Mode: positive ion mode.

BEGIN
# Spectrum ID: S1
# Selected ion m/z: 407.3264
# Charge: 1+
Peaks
- 114.0913 | 100 [C6H12NO+]
- 131.1179 | 65 [C6H15N2O+]
- 72.0811 | 22 [C4H10N+]
- 259.2054 | 19 [C18H27O+]
- 157.0972 | 12 [C7H13N2O2+]
- 115.0867 | 12 [C5H11N2O+]
- 348.2896 | 12 [C22H38NO2+ (loss of C2H5NO)]
- 407.3273 | 8 [precursor]
- 95.0855 | 7 [C7H11+]
- 81.0700 | 7 [C6H9+]
- 365.3165 | 7 [C22H41N2O2+ (loss of C2H2O)]
- 231.2107 | 7 [C17H27+]
- 147.0804 | 6 [C10H11O+]
- 389.3159 | 6 [C24H41N2O2+ (loss of H2O)]
- 70.0654 | 5 [C4H8N+]
- 72.0447 | 5 [C3H6NO+]
- 133.1011 | 5 [C10H13+]
- 67.0546 | 5 [C5H7+]
END
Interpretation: The ion is C24H43N2O3+. Confidence 0.92. Eluted at 4.5 min.

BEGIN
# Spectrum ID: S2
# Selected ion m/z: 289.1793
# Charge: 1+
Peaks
- 289.1794 | 100 [precursor]
- 159.0806 | 38 [C11H11O+]
- 271.1691 | 25 [C18H23O2+ (loss of H2O)]
- 233.1536 | 14 [C15H21O2+ (loss of C3H4O)]
- 57.0340 | 14 [C3H5O+]
- 81.0700 | 14 [C6H9+]
- 119.0856 | 14 [C9H11+]
- 135.0804 | 13 [C9H11O+]
- 95.0855 | 13 [C7H11+]
- 109.1012 | 11 [C8H13+]
- 67.0546 | 11 [C5H7+]
- 107.0855 | 10 [C8H11+]
- 97.1013 | 9 [C7H13+]
- 83.0856 | 9 [C6H11+]
- 93.0700 | 8 [C7H9+]
- 55.0548 | 8 [C4H7+]
- 79.0545 | 8 [C6H7+]
- 165.1148 | 7
END
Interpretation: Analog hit: FA 18:4;O | [M+H-H2O]+ | delta +13.9793 | +O -H2. 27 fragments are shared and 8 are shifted. That gives C18H25O3+. The scaffold is a hypothesis. Eluted at 4.5 min.

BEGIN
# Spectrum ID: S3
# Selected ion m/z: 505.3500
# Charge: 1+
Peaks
- 81.0701 | 100 [C6H9+]
- 95.0855 | 76 [C7H11+]
- 99.0805 | 55
- 93.0699 | 53 [C7H9+]
- 109.1012 | 53 [C8H13+]
- 69.0702 | 51 [C5H9+]
- 107.0855 | 50 [C8H11+]
- 121.1012 | 49
- 505.3497 | 48 [precursor]
- 119.0856 | 47 [C9H11+]
- 145.1013 | 42 [C11H13+]
- 133.1012 | 39 [C10H13+]
- 159.1169 | 36 [C12H15+]
- 147.1168 | 36 [C11H15+]
- 67.0546 | 36 [C5H7+]
- 83.0856 | 32 [C6H11+]
- 131.0855 | 32 [C10H11+]
- 105.0700 | 32 [C8H9+]
END
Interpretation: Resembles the [M+H]+ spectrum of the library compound (CC(C(O)C=CC(C)(C)O)C1CCC2(C)C3C(=O)C=C4C(CCC(O)C4(C)C)C3(C)CCC12C, m/z 473.3625); the precursor differs by +O2. (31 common, 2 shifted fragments) Formula C30H48O6, [M+H]+. Most simply two more oxygens, position undetermined. The scaffold is a hypothesis. Eluted at 4.6 min.

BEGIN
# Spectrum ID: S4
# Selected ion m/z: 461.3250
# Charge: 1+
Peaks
- 95.0855 | 100 [C7H11+]
- 81.0701 | 96 [C6H9+]
- 93.0699 | 57 [C7H9+]
- 151.0755 | 52 [C9H11O2+]
- 121.1012 | 52
- 149.0962 | 52 [C10H13O+]
- 443.3198 | 51
- 107.0855 | 51 [C8H11+]
- 135.1168 | 46
- 119.0855 | 44 [C9H11+]
- 99.0805 | 44 [C6H11O+]
- 109.1013 | 44 [C8H13+]
- 67.0546 | 41 [C5H7+]
- 69.0702 | 40 [C5H9+]
- 133.1012 | 40 [C10H13+]
- 85.0649 | 34 [C5H9O+]
- 125.0961 | 33 [C8H13O+]
- 425.3060 | 32 [C28H41O3+ (loss of 2 H2O)]
END
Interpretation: The ion is C28H45O5+. Confidence 0.99. Eluted at 4.6 min.

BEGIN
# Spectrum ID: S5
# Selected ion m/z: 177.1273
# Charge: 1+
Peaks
- 93.0700 | 100 [C7H9+ (loss of C5H8O)]
- 177.1274 | 87 [precursor]
- 67.0546 | 51 [C5H7+]
- 91.0543 | 37 [C7H7+ (loss of C5H10O)]
- 79.0544 | 34 [C6H7+ (loss of C6H10O)]
- 119.0492 | 34 [C8H7O+ (loss of C4H10)]
- 159.1169 | 34 [C12H15+ (loss of H2O)]
- 81.0700 | 33 [C6H9+ (loss of C6H8O)]
- 117.0699 | 25 [C9H9+ (loss of C3H8O)]
- 149.1326 | 24 [C11H17+ (loss of CO)]
- 131.0856 | 22 [C10H11+ (loss of C2H6O)]
- 83.0856 | 21 [C6H11+ (loss of C6H6O)]
- 121.1012 | 17
- 107.0856 | 16 [C8H11+ (loss of C4H6O)]
- 58.0656 | 12
- 95.0855 | 11 [C7H11+ (loss of C5H6O)]
- 95.0492 | 10 [C6H7O+ (loss of C6H10)]
- 105.0701 | 9 [C8H9+ (loss of C4H8O)]
END
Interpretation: The ion is C12H17O+. Confidence 1.00. Eluted at 4.6 min.

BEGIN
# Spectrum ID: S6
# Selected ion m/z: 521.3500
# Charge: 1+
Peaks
- 81.0701 | 100 [C6H9+]
- 69.0702 | 78 [C5H9+]
- 95.0856 | 72 [C7H11+]
- 99.0805 | 57 [C6H11O+]
- 217.1227 | 55 [C14H17O2+]
- 93.0700 | 54 [C7H9+]
- 171.1169 | 52 [C13H15+]
- 229.1351 | 52
- 521.3521 | 51 [precursor]
- 119.0857 | 48 [C9H11+]
- 139.1118 | 48 [C9H15O+]
- 85.0650 | 47 [C5H9O+]
- 107.0857 | 46 [C8H11+]
- 109.1014 | 46 [C8H13+]
- 159.1171 | 46 [C12H15+]
- 121.1012 | 44
- 133.1015 | 44 [C10H13+]
- 67.0546 | 41 [C5H7+]
END
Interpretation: The ion is C30H49O7+. This ion alone may not settle the call. Confidence 0.90. Eluted at 4.6 min.

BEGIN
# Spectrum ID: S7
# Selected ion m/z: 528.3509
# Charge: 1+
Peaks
- 81.0701 | 100 [C6H9+]
- 95.0856 | 91 [C7H11+]
- 217.1228 | 73 [C14H17O2+]
- 107.0856 | 67 [C8H11+]
- 93.0700 | 66 [C7H9+]
- 109.1012 | 59 [C8H13+]
- 121.1012 | 55
- 99.0804 | 53 [C6H11O+]
- 119.0856 | 52 [C9H11+]
- 67.0546 | 50 [C5H7+]
- 133.1012 | 50 [C10H13+]
- 147.1170 | 49 [C11H15+]
- 125.0961 | 48 [C8H13O+]
- 69.0702 | 47 [C5H9+]
- 180.1017 | 45 [C10H14NO2+]
- 135.1169 | 43
- 235.1321 | 43 [C14H19O3+]
- 171.1169 | 43 [C13H15+]
END
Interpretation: The ion is C28H50NO8+. Confidence 0.92. Eluted at 4.7 min.

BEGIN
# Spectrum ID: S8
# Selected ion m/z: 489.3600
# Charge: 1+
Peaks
- 81.0701 | 100 [C6H9+]
- 95.0856 | 97 [C7H11+]
- 149.0963 | 87 [C10H13O+]
- 121.1012 | 78
- 109.1012 | 70 [C8H13+]
- 107.0856 | 67 [C8H11+]
- 133.1013 | 57 [C10H13+]
- 453.3391 | 57 [C30H45O3+ (loss of 2 H2O)]
- 93.0699 | 52 [C7H9+]
- 69.0703 | 50 [C5H9+]
- 85.0649 | 48 [C5H9O+]
- 99.0805 | 47 [C6H11O+]
- 159.1168 | 46 [C12H15+]
- 135.1168 | 46
- 145.1013 | 46 [C11H13+]
- 119.0856 | 45 [C9H11+]
- 147.1170 | 45 [C11H15+]
- 471.3517 | 44
END
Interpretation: The ion is C30H49O5+. Confidence 0.99. Eluted at 4.7 min.

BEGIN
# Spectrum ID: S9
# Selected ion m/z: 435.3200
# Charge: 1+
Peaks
- 417.3103 | 100 [C25H41N2O3+ (loss of H2O)]
- 128.1070 | 54 [C7H14NO+]
- 81.0701 | 29 [C6H9+]
- 145.1335 | 27 [C7H17N2O+]
- 344.2586 | 24 [C22H34NO2+ (loss of C3H9NO2)]
- 147.0804 | 21 [C10H11O+]
- 175.0755 | 19 [C11H11O2+]
- 72.0811 | 19 [C4H10N+]
- 67.0546 | 18 [C5H7+]
- 273.1847 | 18 [C18H25O2+]
- 180.1019 | 18 [C10H14NO2+]
- 109.1012 | 16 [C8H13+]
- 95.0855 | 16 [C7H11+]
- 245.1899 | 15 [C17H25O+]
- 163.0754 | 14 [C10H11O2+]
- 255.1740 | 12
- 151.0755 | 12 [C9H11O2+]
- 69.0702 | 11 [C5H9+]
END
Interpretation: C25H43N2O4+ fits the precursor and fragments; [M+H]+ of C25H42N2O4. Structure not assigned. Eluted at 4.7 min.

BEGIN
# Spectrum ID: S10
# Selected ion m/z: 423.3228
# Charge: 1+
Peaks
- 149.0962 | 100 [C10H13O+]
- 189.1274 | 46 [C13H17O+]
- 133.1012 | 16 [C10H13+]
- 114.0914 | 15
- 81.0701 | 14 [C6H9+]
- 405.3117 | 14
- 257.1898 | 12 [C18H25O+]
- 95.0856 | 11 [C7H11+]
- 109.1012 | 11 [C8H13+]
- 131.1179 | 11
- 159.1170 | 10 [C12H15+]
- 423.3256 | 10 [precursor]
- 121.1012 | 9
- 387.3007 | 9
- 93.0699 | 8 [C7H9+]
- 107.0856 | 8 [C8H11+]
- 145.1012 | 8 [C11H13+]
- 150.0996 | 7
END
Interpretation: The ion is C29H43O2+. Class: Prenol lipids. Confidence 0.99. Eluted at 4.8 min.

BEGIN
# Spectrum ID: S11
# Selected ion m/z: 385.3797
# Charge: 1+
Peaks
- 86.0965 | 100 [C5H12N+]
- 367.3684 | 85 [C23H47N2O+ (loss of H2O)]
- 385.3792 | 47 [precursor]
- 350.3420 | 21 [C23H44NO+ (loss of H2O + NH3)]
- 134.0447 | 12
- 103.1230 | 12 [C5H15N2+]
- 368.3720 | 9
- 69.0702 | 7 [C5H9+]
- 95.0856 | 6
- 81.0700 | 5 [C6H9+]
- 293.2104 | 4
END
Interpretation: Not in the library, but it fragments like 3-hydroxytetradecanoyl cadaverine (CCCCCCCCCCCC(O)CC(=O)NCCCCCN) offset by +56.0626 = +C4H8. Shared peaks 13, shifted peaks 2. Likely C23H48N2O2, observed as [M+H]+. The scaffold is a hypothesis. Eluted at 4.8 min.

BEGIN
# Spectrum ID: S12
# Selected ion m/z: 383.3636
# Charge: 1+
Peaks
- 383.3637 | 100 [precursor]
- 86.0965 | 76 [C5H12N+]
- 103.1230 | 11 [C5H15N2+]
- 69.0702 | 7
- 366.3366 | 5 [C23H44NO2+ (loss of NH3)]
- 81.0700 | 4 [C6H9+]
END
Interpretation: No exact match. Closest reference: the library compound, CCCCCCCCCCCCCCC(=O)NCCCCCN ([M+H]+ 327.3370), shifted by +56.0262 (+C3H4O). (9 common, 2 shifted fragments) That gives C23H46N2O2 ([M+H]+). Treat the relationship as a lead only. Eluted at 4.9 min.

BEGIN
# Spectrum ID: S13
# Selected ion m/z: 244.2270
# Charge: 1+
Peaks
- 62.0605 | 100 [C2H8NO+]
- 227.2006 | 13 [C14H27O2+ (loss of NH3)]
- 57.0704 | 13 [C4H9+]
- 71.0859 | 12 [C5H11+]
- 244.2280 | 11 [precursor]
- 95.0856 | 9 [C7H11+]
- 109.1013 | 7 [C8H13+]
- 99.0805 | 6
- 85.1013 | 5 [C6H13+]
- 81.0701 | 5 [C6H9+]
END
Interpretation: N-lauroylethanolamine, C14H29NO2, [M+H]+, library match (level 2). SMILES CCCCCCCCCCCC(=O)NCCO The spectrum does not place double bonds or branches. Compound class: Organic nitrogen compounds / Organonitrogen compounds. Eluted at 4.9 min.

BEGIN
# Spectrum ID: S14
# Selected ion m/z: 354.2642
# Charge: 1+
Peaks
- 103.0754 | 100 [C5H11O2+]
- 100.1121 | 29 [C6H14N+]
- 59.0496 | 19 [C3H7O+]
- 81.0701 | 19 [C6H9+]
- 95.0856 | 19 [C7H11+]
- 93.0700 | 13 [C7H9+]
- 109.1012 | 12 [C8H13+]
- 107.0856 | 12 [C8H11+]
- 67.0546 | 12 [C5H7+]
- 154.1227 | 11 [C9H16NO+]
- 121.1012 | 11
- 354.2657 | 10 [precursor]
- 87.0442 | 10 [C4H7O2+]
- 142.1227 | 8 [C8H16NO+]
- 135.1167 | 8
- 165.1274 | 8 [C11H17O+]
- 133.1011 | 8 [C10H13+]
- 83.0858 | 7 [C6H11+]
END
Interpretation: The ion is C20H36NO4+. Confidence 0.99. Eluted at 4.9 min.

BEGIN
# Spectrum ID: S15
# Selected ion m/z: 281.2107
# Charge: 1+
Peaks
- 281.2103 | 100 [precursor]
- 69.0702 | 85 [C5H9+]
- 95.0856 | 83 [C7H11+]
- 81.0701 | 83 [C6H9+]
- 263.1999 | 74 [C17H27O2+ (loss of H2O)]
- 83.0857 | 68 [C6H11+]
- 71.0859 | 62 [C5H11+]
- 67.0546 | 58 [C5H7+]
- 97.1013 | 57 [C7H13+]
- 151.1119 | 56 [C10H15O+]
- 109.1012 | 54 [C8H13+]
- 93.0700 | 44 [C7H9+]
- 107.0856 | 42 [C8H11+]
- 99.0805 | 39 [C6H11O+]
- 55.0548 | 37 [C4H7+]
- 121.1012 | 37
- 57.0704 | 36 [C4H9+]
- 133.1014 | 33 [C10H13+]
END
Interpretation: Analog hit: FA 18:3;O2 | [M+H-H2O]+ | delta -12.0000 | -C. 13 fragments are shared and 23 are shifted. That gives C17H29O3+. The formula is firmer than the structure. Eluted at 4.9 min.

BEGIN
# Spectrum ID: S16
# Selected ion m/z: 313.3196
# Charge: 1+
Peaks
- 86.0966 | 100 [C5H12N+]
- 313.3207 | 94 [precursor]
- 296.2942 | 27 [C19H38NO+ (loss of NH3)]
- 95.0856 | 17 [C7H11+]
- 81.0701 | 16 [C6H9+]
- 69.0702 | 14 [C5H9+]
- 226.2532 | 13 [C15H32N+ (loss of C4H9NO)]
- 277.2159 | 12
- 125.0961 | 12 [C8H13O+]
- 109.1013 | 11 [C8H13+]
- 67.0546 | 11 [C5H7+]
- 83.0857 | 10 [C6H11+]
- 103.1230 | 10 [C5H15N2+]
- 71.0858 | 10 [C5H11+]
- 93.0700 | 9 [C7H9+]
- 131.1180 | 8 [C6H15N2O+]
- 97.1012 | 8 [C7H13+]
- 57.0704 | 8 [C4H9+]
END
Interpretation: Ion C19H41N2O+, likely [M+H]+ of C19H40N2O; structure open. Class: Fatty Acyls. Confidence 0.95. Eluted at 4.9 min.

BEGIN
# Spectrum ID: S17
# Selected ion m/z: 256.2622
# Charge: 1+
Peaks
- 95.0856 | 100 [C7H11+]
- 81.0701 | 72 [C6H9+]
- 256.2633 | 68 [precursor]
- 109.1013 | 67 [C8H13+]
- 67.0546 | 62 [C5H7+]
- 238.2530 | 52 [C16H32N+ (loss of H2O)]
- 83.0857 | 44 [C6H11+]
- 69.0702 | 33 [C5H9+]
- 225.1326 | 21
- 97.1013 | 18 [C7H13+]
- 55.0547 | 17 [C4H7+]
- 234.1380 | 16
- 123.1169 | 15 [C9H15+]
- 70.0654 | 12 [C4H8N+]
- 93.0701 | 11 [C7H9+]
- 57.0704 | 11 [C4H9+]
- 147.1170 | 9
- 107.0856 | 9 [C8H11+]
END
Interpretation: The ion is C16H34NO+. Confidence 1.00. Eluted at 4.9 min.

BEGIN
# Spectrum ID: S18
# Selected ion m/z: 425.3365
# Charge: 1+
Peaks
- 114.0914 | 100 [C6H12NO+]
- 131.1179 | 76 [C6H15N2O+]
- 407.3272 | 53 [C24H43N2O3+ (loss of H2O)]
- 72.0811 | 35 [C4H10N+]
- 81.0701 | 25 [C6H9+]
- 425.3394 | 25 [precursor]
- 157.0973 | 21 [C7H13N2O2+]
- 180.1021 | 20 [C10H14NO2+]
- 149.0961 | 20 [C10H13O+]
- 301.1903 | 19
- 366.2999 | 19 [C22H40NO3+ (loss of C2H5NO)]
- 95.0856 | 19 [C7H11+]
- 109.1012 | 16 [C8H13+]
- 115.0869 | 15 [C5H11N2O+]
- 121.1011 | 14
- 133.1011 | 14 [C10H13+]
- 107.0855 | 13 [C8H11+]
- 119.0855 | 13 [C9H11+]
END
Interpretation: Best ion formula, uncertain: C24H45N2O4+. This ion alone may not settle the call. Confidence 0.82. Eluted at 5.0 min.

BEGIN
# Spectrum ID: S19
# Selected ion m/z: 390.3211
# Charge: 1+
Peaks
- 132.0656 | 100 [C5H10NO3+]
- 390.3219 | 57 [precursor]
- 86.0602 | 56 [C4H8NO+]
- 372.3109 | 18 [C21H42NO4+ (loss of H2O)]
- 88.0758 | 17 [C4H10NO+]
- 102.0550 | 13 [C4H8NO2+]
- 58.0656 | 12 [C3H8N+]
- 90.0550 | 12 [C3H8NO2+]
- 326.3049 | 12 [C20H40NO2+ (loss of CH2O2 + H2O)]
- 344.3162 | 9 [C20H42NO3+ (loss of CH2O2)]
- 104.0706 | 8 [C4H10NO2+]
- 354.3004 | 7 [C21H40NO3+ (loss of 2 H2O)]
- 74.0603 | 5 [C3H8NO+]
- 308.2941 | 5 [C20H38NO+ (loss of CH6O4)]
- 95.0855 | 5 [C7H11+]
- 81.0701 | 4 [C6H9+]
- 324.2900 | 4 [C20H38NO2+ (loss of CH6O3)]
- 109.1012 | 4 [C8H13+]
END
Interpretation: Ion C21H44NO5+, likely [M+H]+ of C21H43NO5; structure open. Confidence 0.98. Eluted at 5.0 min.
Chance of each structure for C21H43NO5 [M+H]+: 0.18 CCCCCCCCCCCCCCC(O)C(O)C(CO)NC(C)C(=O)O (in silico); 0.82 something else

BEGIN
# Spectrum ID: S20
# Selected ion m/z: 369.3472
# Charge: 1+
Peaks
- 100.0757 | 100 [C5H10NO+]
- 369.3477 | 72 [precursor]
- 310.2734 | 63 [C19H36NO2+ (loss of C3H9N)]
- 83.0493 | 19 [C5H7O+]
- 95.0855 | 9 [C7H11+]
- 81.0701 | 7 [C6H9+]
- 109.1013 | 7 [C8H13+]
- 311.2765 | 6
- 107.0855 | 6 [C8H11+]
- 67.0546 | 5 [C5H7+]
- 93.0699 | 5 [C7H9+]
- 121.1012 | 5
- 135.1168 | 4
END
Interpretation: The ion is C22H45N2O2+. Confidence 0.98. Eluted at 5.0 min.

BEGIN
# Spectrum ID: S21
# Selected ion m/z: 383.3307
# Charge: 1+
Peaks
- 383.3302 | 100 [precursor]
- 109.1012 | 53 [C8H13+]
- 81.0700 | 51 [C6H9+]
- 95.0855 | 46 [C7H11+]
- 107.0855 | 28 [C8H11+]
- 121.1011 | 28
- 135.1167 | 28
- 147.1168 | 26 [C11H15+]
- 365.3189 | 26 [C27H41+ (loss of H2O)]
- 149.1325 | 25 [C11H17+]
- 161.1324 | 22 [C12H17+]
- 93.0699 | 22 [C7H9+]
- 133.1012 | 21 [C10H13+]
- 215.1794 | 19 [C16H23+]
- 159.1169 | 18 [C12H15+]
- 67.0546 | 18 [C5H7+]
- 119.0855 | 17 [C9H11+]
- 83.0856 | 17 [C6H11+]
END
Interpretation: Neutral formula C27H44O2 ([M+H-H2O]+); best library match 24-oxocholesterol (LMST01010133), SMILES CC(C)C(=O)CCC(C)C1CCC2C3CC=C4CC(O)CCC4(C)C3CCC12C. Belongs to Steroids and steroid derivatives. Eluted at 5.0 min.

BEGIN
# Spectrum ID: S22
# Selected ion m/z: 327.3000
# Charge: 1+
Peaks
- 86.0965 | 100 [C5H12N+]
- 145.1335 | 91 [C7H17N2O+]
- 125.0960 | 46 [C8H13O+]
- 128.1069 | 39 [C7H14NO+]
- 327.2998 | 25 [precursor]
- 197.1171 | 18
- 310.3096 | 15
- 81.0336 | 9 [C5H5O+]
- 139.1116 | 9 [C9H15O+]
- 95.0855 | 7 [C7H11+]
- 69.0702 | 7 [C5H9+]
- 179.1066 | 7 [C11H15O2+]
- 103.1230 | 7 [C5H15N2+]
- 268.2632 | 6 [C17H34NO+ (loss of C2H5NO)]
- 57.0704 | 5 [C4H9+]
- 81.0700 | 5 [C6H9+]
- 285.2895 | 5 [C17H37N2O+ (loss of C2H2O)]
- 109.1012 | 4 [C8H13+]
END
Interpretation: Ion C19H39N2O2+, likely [M+H]+ of C19H38N2O2; structure open. Class: Carboximidic acids and derivatives. Confidence 0.93. Eluted at 5.0 min.
Chance of each structure for C19H38N2O2 [M+H]+: 0.20 CCCCCCCCCCCC(=O)NCCCCCNC(C)=O (in silico); 0.80 something else

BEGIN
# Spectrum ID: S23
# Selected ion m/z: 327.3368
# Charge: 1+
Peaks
- 86.0965 | 100 [C5H12N+]
- 327.3363 | 76 [precursor]
- 125.0961 | 42 [C8H13O+]
- 145.1335 | 34 [C7H17N2O+]
- 310.3093 | 20 [C20H40NO+ (loss of NH3)]
- 128.1070 | 14 [C7H14NO+]
- 197.1172 | 13
- 103.1230 | 9 [C5H15N2+]
- 69.0702 | 8 [C5H9+]
- 95.0856 | 8 [C7H11+]
- 139.1117 | 8 [C9H15O+]
- 81.0700 | 7 [C6H9+]
- 81.0336 | 6 [C5H5O+]
- 109.1012 | 5 [C8H13+]
- 71.0858 | 5 [C5H11+]
- 179.1066 | 5
- 309.2572 | 5
- 107.0855 | 4 [C8H11+]
END
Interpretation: Ion C20H43N2O+, likely [M+H]+ of C20H42N2O; structure open. Class: Fatty Acyls. Confidence 0.95. Eluted at 5.1 min.

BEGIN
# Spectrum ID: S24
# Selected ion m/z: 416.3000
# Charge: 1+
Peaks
- 134.0447 | 100 [C4H8NO4+]
- 88.0394 | 33 [C3H6NO2+]
- 85.0285 | 23 [C4H5O2+]
- 81.0700 | 20 [C6H9+]
- 116.0342 | 18 [C4H6NO3+]
- 145.0606 | 17
- 95.0855 | 13 [C7H11+]
- 106.0499 | 9 [C3H8NO3+]
- 121.1012 | 9
- 109.1012 | 9 [C8H13+]
- 135.1167 | 8
- 83.0856 | 6 [C6H11+]
- 74.0239 | 6 [C2H4NO2+]
- 119.0855 | 6 [C9H11+]
- 107.0855 | 6 [C8H11+]
- 149.1324 | 6 [C11H17+]
- 97.1012 | 6 [C7H13+]
- 398.2870 | 5
END
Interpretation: Ion C22H42NO6+, likely [M+H]+ of C22H41NO6; structure open. Class: Carboxylic acids and derivatives. Confidence 0.97. Eluted at 5.1 min.
Chance of each structure for C22H41NO6 [M+H]+: 0.46 2-(12-hydroxyoctadecanoylamino)butanedioic acid, CCCCCCC(O)CCCCCCCCCCC(=O)NC(CC(=O)O)C(=O)O; 0.03 3-hydroxyoctadecanoyl aspartic acid, CCCCCCCCCCCCCCCC(O)CC(=O)NC(CC(=O)O)C(=O)O (in silico); 0.51 something else

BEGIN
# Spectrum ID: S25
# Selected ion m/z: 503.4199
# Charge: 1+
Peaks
- 145.1336 | 100 [C7H17N2O+]
- 485.4102 | 48 [C31H53N2O2+ (loss of H2O)]
- 503.4207 | 30 [precursor]
- 128.1070 | 30 [C7H14NO+]
- 86.0965 | 23 [C5H12N+]
- 136.1121 | 17
- 95.0856 | 12 [C7H11+]
- 81.0701 | 11 [C6H9+]
- 109.1013 | 9 [C8H13+]
- 259.1810 | 9
- 107.0856 | 8 [C8H11+]
- 93.0699 | 7 [C7H9+]
- 67.0546 | 7 [C5H7+]
- 121.1011 | 7
- 119.0856 | 6 [C9H11+]
- 69.0702 | 6 [C5H9+]
- 257.1653 | 6
- 135.1167 | 6
END
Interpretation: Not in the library, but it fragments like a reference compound (CC(=O)NCCCCCNC1CCC2(C)C(C1)CC(O)C1C2CCC2(C)C(C(C)CCC(=O)O)CCC12) offset by -15.9949 = -O. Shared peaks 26, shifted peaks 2. So [M+H]+ of C31H54N2O3. Reads as one oxygen fewer (a deoxy form). Treat the relationship as a lead only. Eluted at 5.1 min.

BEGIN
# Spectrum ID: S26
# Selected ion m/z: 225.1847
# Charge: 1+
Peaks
- 95.0856 | 100 [C7H11+]
- 81.0701 | 85 [C6H9+]
- 109.1012 | 59 [C8H13+]
- 67.0546 | 43 [C5H7+]
- 123.1168 | 37 [C9H15+]
- 189.1638 | 33 [C14H21+ (loss of 2 H2O)]
- 83.0857 | 26 [C6H11+]
- 97.1012 | 25 [C7H13+]
- 207.1746 | 23 [C14H23O+ (loss of H2O)]
- 133.1012 | 21
- 69.0702 | 21 [C5H9+]
- 179.1795 | 19 [C13H23+ (loss of CH2O2)]
- 107.0856 | 16 [C8H11+]
- 55.0547 | 16 [C4H7+]
- 119.0857 | 14 [C9H11+]
- 93.0700 | 12 [C7H9+]
- 137.0961 | 12 [C9H13O+ (loss of C5H12O)]
- 121.1011 | 12
END
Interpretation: The ion is C14H25O2+. Confidence 1.00. Eluted at 5.1 min.

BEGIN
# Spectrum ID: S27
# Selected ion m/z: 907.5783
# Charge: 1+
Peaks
- 313.2730 | 100 [C19H37O3+]
- 62.0605 | 27 [C2H8NO+]
- 454.2926 | 22
- 436.2823 | 20
- 314.2763 | 7
- 282.2786 | 7 [C18H36NO+]
- 393.2402 | 6
- 155.0104 | 6 [C3H8O5P+]
END
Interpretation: The ion is C42H89N2O14P2+. Class: Glycerophospholipids. Confidence 0.99. Eluted at 5.1 min.

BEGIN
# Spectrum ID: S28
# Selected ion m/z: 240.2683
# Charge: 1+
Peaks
- 240.2686 | 100 [precursor]
- 69.0702 | 40 [C5H9+]
- 83.0857 | 31 [C6H11+]
- 97.1012 | 23 [C7H13+]
- 55.0547 | 19 [C4H7+]
- 57.0704 | 11 [C4H9+]
- 71.0858 | 9 [C5H11+]
- 111.1169 | 6 [C8H15+]
- 85.1013 | 5 [C6H13+]
- 200.2007 | 3
- 95.0855 | 2 [C7H11+]
- 81.0700 | 2 [C6H9+]
END
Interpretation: The ion is C16H34N+. Confidence 1.00. Eluted at 5.1 min.

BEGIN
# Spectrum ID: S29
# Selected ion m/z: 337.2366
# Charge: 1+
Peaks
- 319.2267 | 100 [C20H31O3+ (loss of H2O)]
- 95.0856 | 71 [C7H11+]
- 301.2153 | 52 [C20H29O2+ (loss of 2 H2O)]
- 81.0701 | 49 [C6H9+]
- 121.1012 | 48
- 93.0700 | 47 [C7H9+]
- 107.0856 | 35 [C8H11+]
- 133.1012 | 34 [C10H13+]
- 109.1012 | 32 [C8H13+]
- 71.0859 | 32 [C5H11+]
- 119.0856 | 30 [C9H11+]
- 161.1326 | 29 [C12H17+]
- 149.1326 | 28 [C11H17+]
- 105.0700 | 26 [C8H9+]
- 99.0805 | 24 [C6H11O+]
- 135.1167 | 23
- 147.1169 | 22 [C11H15+]
- 67.0546 | 22 [C5H7+]
END
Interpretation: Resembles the [M+H-H2O]+ spectrum of FA 18:2;O (m/z 279.2319); the precursor differs by +C2H2O2. 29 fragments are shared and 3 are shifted. That gives C20H33O4+. Treat the relationship as a lead only. Eluted at 5.2 min.

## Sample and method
Organism: Homo sapiens
Instrument: Q Exactive
Extract: ethanol-water (9:1)
Method: C18 positive ESI, Q Exactive
Material: feces
Clinical group: healthy
Study: Amerindians UrbanizationGradient
Accession: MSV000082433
